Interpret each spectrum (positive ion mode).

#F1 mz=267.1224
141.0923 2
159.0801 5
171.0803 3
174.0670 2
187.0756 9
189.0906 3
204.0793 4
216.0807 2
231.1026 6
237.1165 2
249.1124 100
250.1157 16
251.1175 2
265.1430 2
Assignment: Ion C14H19O5+, likely [M+H]+ of C14H18O5; structure open. tR 2.9 min.
Peak assignments: 159.0801 C11H11O+; 187.0756 C12H11O2+; 231.1026 C14H15O3+; 249.1124 C14H17O4+

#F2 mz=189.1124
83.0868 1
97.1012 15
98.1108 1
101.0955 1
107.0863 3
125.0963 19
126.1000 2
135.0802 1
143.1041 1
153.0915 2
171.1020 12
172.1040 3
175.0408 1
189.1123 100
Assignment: C9H16O4, seen as [M+H]+. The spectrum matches Azelaic acid, O=C(O)CCCCCCCC(=O)O (MSI level 2). Compound class: Fatty Acyls. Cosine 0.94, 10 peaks. tR 3.2 min.
Peak assignments: 97.1012 C7H13+; 107.0863 C8H11+; 125.0963 C8H13O+; 135.0802 C9H11O+; 153.0915 C9H13O2+; 171.1020 C9H15O3+; 189.1123 C9H17O4+ (precursor)

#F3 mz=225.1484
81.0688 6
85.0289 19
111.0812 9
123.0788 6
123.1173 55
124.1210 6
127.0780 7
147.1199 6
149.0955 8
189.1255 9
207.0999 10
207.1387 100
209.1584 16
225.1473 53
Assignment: Ion C13H21O3+, likely [M+H]+ of C13H20O3; structure open. tR 2.4 min.
Candidates for C13H20O3 [M+H]+, with the chance of each: CC(=O)CC(=O)C1=C(C)CC(O)CC1(C)C: 0.05; CC(=O)C=CC(=O)C1(C)CC(O)CC1(C)C: 0.03; CC1=CC(=O)C2C(C)(C)CC(O)CC2(C)O1 (in silico): 0.03; none of these: 0.89
Peak assignments: 81.0688 C6H9+; 85.0289 C4H5O2+; 111.0812 C7H11O+; 123.1173 C9H15+; 149.0955 C10H13O+; 207.1387 C13H19O2+; 225.1473 C13H21O3+ (precursor)

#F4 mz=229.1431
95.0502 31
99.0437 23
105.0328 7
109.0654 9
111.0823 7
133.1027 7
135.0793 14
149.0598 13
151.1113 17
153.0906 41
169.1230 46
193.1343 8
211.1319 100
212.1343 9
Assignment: Ion formula C12H21O4+; adduct and structure open. tR 2.4 min.
Peak assignments: 95.0502 C6H7O+; 99.0437 C5H7O2+; 105.0328 C7H5O+; 109.0654 C7H9O+; 135.0793 C9H11O+; 149.0598 C9H9O2+; 151.1113 C10H15O+; 153.0906 C9H13O2+; 169.1230 C10H17O2+; 211.1319 C12H19O3+

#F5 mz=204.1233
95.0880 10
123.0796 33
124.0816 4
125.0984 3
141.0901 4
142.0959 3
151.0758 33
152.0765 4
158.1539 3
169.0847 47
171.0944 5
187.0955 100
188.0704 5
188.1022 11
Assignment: Ion C9H18NO4+, likely [M+NH4]+ of C9H14O4; structure open. tR 2.3 min.
Peak assignments: 123.0796 C8H11O+; 141.0901 C8H13O2+; 151.0758 C9H11O2+; 169.0847 C9H13O3+; 187.0955 C9H15O4+

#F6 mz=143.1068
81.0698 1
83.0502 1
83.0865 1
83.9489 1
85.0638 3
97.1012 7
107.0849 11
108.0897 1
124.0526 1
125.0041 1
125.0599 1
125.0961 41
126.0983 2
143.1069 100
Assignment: Ion C8H15O2+, likely [M+H]+ of C8H14O2; structure open. tR 1.3 min.
Candidates for C8H14O2 [M+H]+, with the chance of each: gamma-Octanolactone, CCCCC1CCC(=O)O1: 0.10; 3,6-Octanedione, CCC(=O)CCC(=O)CC: 0.04; 6-methylheptane-2,5-dione, CC(=O)CCC(=O)C(C)C: 0.04; 3-methylheptane-2,6-dione, CC(=O)CCC(C)C(C)=O: 0.03; 2,5-Octanedione, CCCC(=O)CCC(C)=O: 0.03; none of these: 0.76
Peak assignments: 85.0638 C5H9O+; 97.1012 C7H13+; 107.0849 C8H11+; 125.0961 C8H13O+; 143.1069 C8H15O2+ (precursor)

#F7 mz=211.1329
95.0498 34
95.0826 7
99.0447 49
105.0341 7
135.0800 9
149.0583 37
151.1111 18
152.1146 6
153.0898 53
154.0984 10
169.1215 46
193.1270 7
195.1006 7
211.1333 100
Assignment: Ion C12H19O3+, likely [M+H]+ of C12H18O3; structure open. tR 2.4 min.
Peak assignments: 95.0498 C6H7O+; 99.0447 C5H7O2+; 105.0341 C7H5O+; 135.0800 C9H11O+; 149.0583 C9H9O2+; 151.1111 C10H15O+; 153.0898 C9H13O2+; 169.1215 C10H17O2+; 195.1006 C11H15O3+; 211.1333 C12H19O3+ (precursor)

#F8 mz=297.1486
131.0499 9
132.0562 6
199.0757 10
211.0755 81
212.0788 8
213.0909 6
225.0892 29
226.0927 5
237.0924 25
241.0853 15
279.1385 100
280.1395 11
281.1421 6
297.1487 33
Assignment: Ion formula C19H21O3+; adduct and structure open. tR 2.9 min.
Peak assignments: 131.0499 C9H7O+; 199.0757 C13H11O2+; 211.0755 C14H11O2+; 213.0909 C14H13O2+; 225.0892 C15H13O2+; 237.0924 C16H13O2+; 241.0853 C15H13O3+; 279.1385 C19H19O2+; 297.1487 C19H21O3+ (precursor)

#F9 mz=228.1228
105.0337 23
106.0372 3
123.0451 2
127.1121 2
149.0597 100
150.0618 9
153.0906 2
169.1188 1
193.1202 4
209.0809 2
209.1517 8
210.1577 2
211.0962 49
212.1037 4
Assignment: Ion formula C11H18NO4+; adduct and structure open. Class: Benzene and substituted derivatives. tR 3.4 min.
Peak assignments: 105.0337 C7H5O+; 149.0597 C9H9O2+; 211.0962 C11H15O4+

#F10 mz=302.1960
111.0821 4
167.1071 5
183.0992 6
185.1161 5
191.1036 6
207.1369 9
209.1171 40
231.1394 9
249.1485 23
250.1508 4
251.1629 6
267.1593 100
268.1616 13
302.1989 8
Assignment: Ion C15H28NO5+, likely [M+NH4]+ of C15H24O5; structure open. tR 3.2 min.
Peak assignments: 167.1071 C10H15O2+; 185.1161 C10H17O3+; 207.1369 C13H19O2+; 209.1171 C12H17O3+; 231.1394 C15H19O2+; 249.1485 C15H21O3+; 267.1593 C15H23O4+; 302.1989 C15H28NO5+ (precursor)

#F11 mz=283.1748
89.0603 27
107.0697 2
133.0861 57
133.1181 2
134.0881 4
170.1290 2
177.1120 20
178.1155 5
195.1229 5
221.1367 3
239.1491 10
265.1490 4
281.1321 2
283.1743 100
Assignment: C12H26O7, seen as [M+H]+; assigned to Hexaethylene glycol, OCCOCCOCCOCCOCCOCCO. Class: Organooxygen compounds. tR 2.1 min.
Candidates for C12H26O7 [M+H]+, with the chance of each: Hexaethylene glycol, OCCOCCOCCOCCOCCOCCO: 0.93; none of these: 0.07
Peak assignments: 89.0603 C4H9O2+ (piece *CCOCCO); 107.0697 C4H11O3+ (piece *OCCOCCO); 133.0861 C6H13O3+ (piece *CCOCCOCCO); 177.1120 C8H17O4+ (piece *CCOCCOCCOCCO); 195.1229 C8H19O5+ (piece *OCCOCCOCCOCCO); 221.1367 C10H21O5+ (piece *CCOCCOCCOCCOCCO); 239.1491 C10H23O6+; 283.1743 C12H27O7+ (precursor)

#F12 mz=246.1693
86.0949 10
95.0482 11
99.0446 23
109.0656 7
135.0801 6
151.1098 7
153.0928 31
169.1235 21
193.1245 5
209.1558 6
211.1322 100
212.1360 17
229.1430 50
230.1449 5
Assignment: Ion C12H24NO4+, likely [M+NH4]+ of C12H20O4; structure open. tR 2.4 min.
Peak assignments: 95.0482 C6H7O+; 99.0446 C5H7O2+; 109.0656 C7H9O+; 135.0801 C9H11O+; 169.1235 C10H17O2+; 211.1322 C12H19O3+; 229.1430 C12H21O4+

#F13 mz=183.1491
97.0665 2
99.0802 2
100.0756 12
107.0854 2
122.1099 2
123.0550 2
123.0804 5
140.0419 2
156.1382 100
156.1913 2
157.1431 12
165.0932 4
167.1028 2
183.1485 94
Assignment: Ion C10H19N2O+, likely [M+H]+ of C10H18N2O; structure open. tR 3.3 min.
Peak assignments: 100.0756 C5H10NO+; 123.0804 C8H11O+; 156.1382 C9H18NO+; 183.1485 C10H19N2O+ (precursor)

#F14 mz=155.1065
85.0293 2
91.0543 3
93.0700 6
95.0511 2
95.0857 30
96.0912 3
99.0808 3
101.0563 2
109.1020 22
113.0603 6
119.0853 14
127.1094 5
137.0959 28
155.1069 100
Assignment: Ion formula C9H15O2+; adduct and structure open. tR 3.6 min.
Peak assignments: 85.0293 C4H5O2+; 91.0543 C7H7+; 93.0700 C7H9+; 95.0857 C7H11+; 99.0808 C6H11O+; 109.1020 C8H13+; 113.0603 C6H9O2+; 119.0853 C9H11+; 137.0959 C9H13O+; 155.1069 C9H15O2+ (precursor)

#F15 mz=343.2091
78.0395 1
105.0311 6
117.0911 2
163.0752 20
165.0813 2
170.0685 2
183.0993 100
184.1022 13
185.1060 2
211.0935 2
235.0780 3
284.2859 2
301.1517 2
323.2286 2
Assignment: Ion formula C16H32NaO6+; adduct and structure open. tR 1.2 min.
Peak assignments: 163.0752 C10H11O2+; 183.0993 C8H16NaO3+

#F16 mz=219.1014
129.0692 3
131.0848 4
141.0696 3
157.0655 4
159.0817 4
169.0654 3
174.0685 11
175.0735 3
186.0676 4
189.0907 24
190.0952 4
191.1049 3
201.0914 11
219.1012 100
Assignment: Ion formula C13H15O3+; adduct and structure open. tR 2.8 min.
Peak assignments: 129.0692 C10H9+; 131.0848 C10H11+; 141.0696 C11H9+; 157.0655 C11H9O+; 169.0654 C12H9O+; 174.0685 C11H10O2+•; 186.0676 C12H10O2+•; 189.0907 C12H13O2+; 201.0914 C13H13O2+; 219.1012 C13H15O3+ (precursor)

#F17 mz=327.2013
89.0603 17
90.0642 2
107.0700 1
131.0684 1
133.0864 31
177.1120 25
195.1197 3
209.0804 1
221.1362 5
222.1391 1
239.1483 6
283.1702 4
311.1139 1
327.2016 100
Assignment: C14H30O8, seen as [M+H]+; assigned to heptaethylene glycol, OCCOCCOCCOCCOCCOCCOCCO. Class: Organooxygen compounds. tR 2.3 min.
Candidates for C14H30O8 [M+H]+, with the chance of each: heptaethylene glycol, OCCOCCOCCOCCOCCOCCOCCO: 0.94; none of these: 0.06
Peak assignments: 89.0603 C4H9O2+ (piece *CCOCCO); 107.0700 C4H11O3+ (piece *OCCOCCO); 133.0864 C6H13O3+ (piece *CCOCCOCCO); 177.1120 C8H17O4+ (piece *CCOCCOCCOCCO); 239.1483 C10H23O6+ (piece *OCCOCCOCCOCCOCCO); 327.2016 C14H31O8+ (precursor)

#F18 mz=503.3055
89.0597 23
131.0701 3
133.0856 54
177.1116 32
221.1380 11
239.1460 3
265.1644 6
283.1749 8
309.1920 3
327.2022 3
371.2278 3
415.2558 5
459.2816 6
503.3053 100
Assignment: [M+H]+ of C22H46O12. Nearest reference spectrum undecaethylene glycol, O(CCOCCO)CCOCCOCCOCCOCCOCCOCCOCCOCCO; the fit is partial, so an isomer is as likely. Compound class: Organic oxygen compounds / Organooxygen compounds. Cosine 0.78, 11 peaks. tR 2.9 min.
Peak assignments: 89.0597 C4H9O2+; 131.0701 C6H11O3+; 133.0856 C6H13O3+; 177.1116 C8H17O4+; 221.1380 C10H21O5+; 265.1644 C12H25O6+; 283.1749 C12H27O7+; 327.2022 C14H31O8+; 459.2816 C20H43O11+; 503.3053 C22H47O12+ (precursor)

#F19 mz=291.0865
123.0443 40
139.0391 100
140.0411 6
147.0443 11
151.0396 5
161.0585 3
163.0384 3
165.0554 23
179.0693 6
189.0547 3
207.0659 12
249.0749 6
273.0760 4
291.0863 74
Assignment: C15H14O6, seen as [M+H]+. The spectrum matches epicatechin, Oc1cc(O)c2c(c1)OC(c1ccc(O)c(O)c1)C(O)C2 (MSI level 2). Alternative with the same formula: 3`,4,4`,5,7-Pentahydroxyflavan (Oc1cc(O)c2c(c1)OC(c1ccc(O)c(O)c1)CC2O). (Phenylpropanoids and polyketides / Flavonoids). tR 2.0 min.
Peak assignments: 123.0443 C7H7O2+; 139.0391 C7H7O3+; 147.0443 C9H7O2+; 151.0396 C8H7O3+; 161.0585 C10H9O2+; 163.0384 C9H7O3+; 165.0554 C9H9O3+; 179.0693 C10H11O3+; 189.0547 C11H9O3+; 207.0659 C11H11O4+; 249.0749 C13H13O5+; 273.0760 C15H13O5+; 291.0863 C15H15O6+ (precursor)

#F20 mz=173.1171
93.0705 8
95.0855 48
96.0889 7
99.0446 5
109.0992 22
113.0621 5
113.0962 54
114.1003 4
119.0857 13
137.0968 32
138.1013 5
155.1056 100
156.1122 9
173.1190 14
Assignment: Ion formula C9H17O3+; adduct and structure open. tR 3.7 min.
Peak assignments: 93.0705 C7H9+; 95.0855 C7H11+; 99.0446 C5H7O2+; 113.0962 C7H13O+; 119.0857 C9H11+; 137.0968 C9H13O+; 155.1056 C9H15O2+; 173.1190 C9H17O3+ (precursor)

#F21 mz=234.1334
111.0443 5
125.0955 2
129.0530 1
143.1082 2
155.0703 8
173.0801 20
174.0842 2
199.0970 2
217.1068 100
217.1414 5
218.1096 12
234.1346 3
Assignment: Ion formula C10H20NO5+; adduct and structure open. tR 2.8 min.
Peak assignments: 111.0443 C6H7O2+; 155.0703 C8H11O3+; 173.0801 C8H13O4+; 217.1068 C10H17O5+; 234.1346 C10H20NO5+ (precursor)

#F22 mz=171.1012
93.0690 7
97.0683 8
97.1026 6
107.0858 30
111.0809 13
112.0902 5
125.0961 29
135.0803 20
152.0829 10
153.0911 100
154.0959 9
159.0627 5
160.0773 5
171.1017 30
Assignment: Ion formula C9H15O3+; adduct and structure open. tR 2.5 min.
Peak assignments: 93.0690 C7H9+; 107.0858 C8H11+; 111.0809 C7H11O+; 125.0961 C8H13O+; 135.0803 C9H11O+; 153.0911 C9H13O2+; 171.1017 C9H15O3+ (precursor)

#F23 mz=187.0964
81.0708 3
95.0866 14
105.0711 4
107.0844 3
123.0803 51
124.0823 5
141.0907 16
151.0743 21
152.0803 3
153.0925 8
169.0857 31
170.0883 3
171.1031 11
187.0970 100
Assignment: Ion C9H15O4+, likely [M+H]+ of C9H14O4; structure open. tR 2.5 min.
Candidates for C9H14O4 [M+H]+, with the chance of each: 3-(7-oxooxepan-2-yl)propanoic acid, O=C(O)CCC1CCCCC(=O)O1: 0.06; none of these: 0.94
Peak assignments: 81.0708 C6H9+; 95.0866 C7H11+; 107.0844 C8H11+; 123.0803 C8H11O+; 141.0907 C8H13O2+; 151.0743 C9H11O2+; 169.0857 C9H13O3+; 187.0970 C9H15O4+ (precursor)

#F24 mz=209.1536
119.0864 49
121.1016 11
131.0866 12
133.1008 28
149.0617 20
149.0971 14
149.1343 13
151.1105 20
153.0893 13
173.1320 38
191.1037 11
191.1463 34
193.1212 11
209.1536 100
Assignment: Ion formula C13H21O2+; adduct and structure open. tR 2.6 min.
Peak assignments: 119.0864 C9H11+; 121.1016 C9H13+; 131.0866 C10H11+; 133.1008 C10H13+; 149.0971 C10H13O+; 151.1105 C10H15O+; 173.1320 C13H17+; 193.1212 C12H17O2+; 209.1536 C13H21O2+ (precursor)

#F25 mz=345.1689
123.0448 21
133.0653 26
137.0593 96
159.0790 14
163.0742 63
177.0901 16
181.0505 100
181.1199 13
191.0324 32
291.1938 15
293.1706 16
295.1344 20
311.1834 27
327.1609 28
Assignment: Ion formula C20H25O5+; adduct and structure open. tR 3.1 min.
Candidates, with the chance of each: 3,4-Divanillyltetrahydrofuran, COc1cc(CC2COCC2Cc2ccc(O)c(OC)c2)ccc1O as [M+H]+: 0.10; Secoisolariciresinol, COc1cc(CC(CO)C(CO)Cc2ccc(O)c(OC)c2)ccc1O as [M+H-H2O]+: 0.08; none of these: 0.82
Peak assignments: 123.0448 C7H7O2+; 133.0653 C9H9O+; 137.0593 C8H9O2+; 159.0790 C11H11O+; 163.0742 C10H11O2+; 177.0901 C11H13O2+; 181.0505 C9H9O4+; 191.0324 C10H7O4+; 295.1344 C19H19O3+; 327.1609 C20H23O4+

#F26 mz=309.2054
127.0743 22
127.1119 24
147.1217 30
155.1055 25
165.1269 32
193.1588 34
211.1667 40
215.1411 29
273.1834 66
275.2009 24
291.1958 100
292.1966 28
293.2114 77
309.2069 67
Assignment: Ion formula C18H29O4+; adduct and structure open. tR 3.7 min.
Peak assignments: 127.0743 C7H11O2+; 127.1119 C8H15O+; 155.1055 C9H15O2+; 165.1269 C11H17O+; 193.1588 C13H21O+; 273.1834 C18H25O2+; 291.1958 C18H27O3+; 309.2069 C18H29O4+ (precursor)

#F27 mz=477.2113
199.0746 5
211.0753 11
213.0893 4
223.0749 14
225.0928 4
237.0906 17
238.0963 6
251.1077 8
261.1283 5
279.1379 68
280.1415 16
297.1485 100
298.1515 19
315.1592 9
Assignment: Ion C25H33O9+, likely [M+H]+ of C25H32O9; structure open. tR 3.4 min.
Peak assignments: 199.0746 C13H11O2+; 211.0753 C14H11O2+; 223.0749 C15H11O2+; 237.0906 C16H13O2+; 251.1077 C17H15O2+; 261.1283 C19H17O+; 279.1379 C19H19O2+; 297.1485 C19H21O3+; 315.1592 C19H23O4+

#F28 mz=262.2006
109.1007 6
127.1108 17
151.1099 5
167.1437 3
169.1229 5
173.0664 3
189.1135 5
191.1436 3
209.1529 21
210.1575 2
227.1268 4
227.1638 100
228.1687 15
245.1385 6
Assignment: Ion C13H28NO4+, likely [M+NH4]+ of C13H24O4; structure open. tR 3.0 min.
Peak assignments: 109.1007 C8H13+; 127.1108 C8H15O+; 169.1229 C10H17O2+; 209.1529 C13H21O2+; 227.1638 C13H23O3+

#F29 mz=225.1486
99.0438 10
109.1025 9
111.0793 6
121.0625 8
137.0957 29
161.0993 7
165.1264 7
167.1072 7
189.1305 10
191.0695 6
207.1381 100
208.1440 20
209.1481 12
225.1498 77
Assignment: Ion C13H21O3+, likely [M+H]+ of C13H20O3; structure open. tR 3.2 min.
Peak assignments: 99.0438 C5H7O2+; 111.0793 C7H11O+; 137.0957 C9H13O+; 165.1264 C11H17O+; 167.1072 C10H15O2+; 207.1381 C13H19O2+; 225.1498 C13H21O3+ (precursor)

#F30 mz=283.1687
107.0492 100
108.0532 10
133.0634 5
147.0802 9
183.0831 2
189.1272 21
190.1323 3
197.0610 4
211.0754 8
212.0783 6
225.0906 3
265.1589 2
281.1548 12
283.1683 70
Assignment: Ion formula C19H23O2+; adduct and structure open. tR 3.8 min.
Peak assignments: 107.0492 C7H7O+; 133.0634 C9H9O+; 147.0802 C10H11O+; 189.1272 C13H17O+; 211.0754 C14H11O2+; 283.1683 C19H23O2+ (precursor)

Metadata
Source given for the study: Homo sapiens
Mass spectrometer: maXis
Preparation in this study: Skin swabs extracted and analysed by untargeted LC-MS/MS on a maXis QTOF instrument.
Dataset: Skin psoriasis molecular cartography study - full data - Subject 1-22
